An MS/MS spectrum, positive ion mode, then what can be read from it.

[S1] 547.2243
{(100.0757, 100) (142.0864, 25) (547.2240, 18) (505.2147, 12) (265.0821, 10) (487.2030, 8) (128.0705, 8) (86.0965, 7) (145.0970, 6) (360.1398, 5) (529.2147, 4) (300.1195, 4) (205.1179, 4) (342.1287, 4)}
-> Ion formula C22H35N4O12+; adduct and structure open. Confidence 0.96. Retention 209 s.
Assigned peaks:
  547.2240: precursor
  529.2147: C22H33N4O11+ (loss of H2O)
  505.2147: C20H33N4O11+ (loss of C2H2O)
  487.2030: C20H31N4O10+ (loss of C2H4O2)
  360.1398: C14H22N3O8+
  300.1195: C12H18N3O6+
  265.0821: C12H13N2O5+
  205.1179: C8H17N2O4+
  145.0970: C6H13N2O2+
  142.0864: C7H12NO2+
  128.0705: C6H10NO2+
  100.0757: C5H10NO+
  86.0965: C5H12N+

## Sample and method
Organism: Escherichia coli
MS platform: Q Exactive
Preparation in this study: Extracts of bacterial cultures analysed by LC-MS/MS on a Q Exactive for feature-based molecular networking.
This injection: strain: Nissle
Dataset: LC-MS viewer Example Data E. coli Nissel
Tags: LC-MS viewer, Feature-based Molecular Networking, Metabolomics, Test Data, KO Mutant, E. coli Nissel
MassIVE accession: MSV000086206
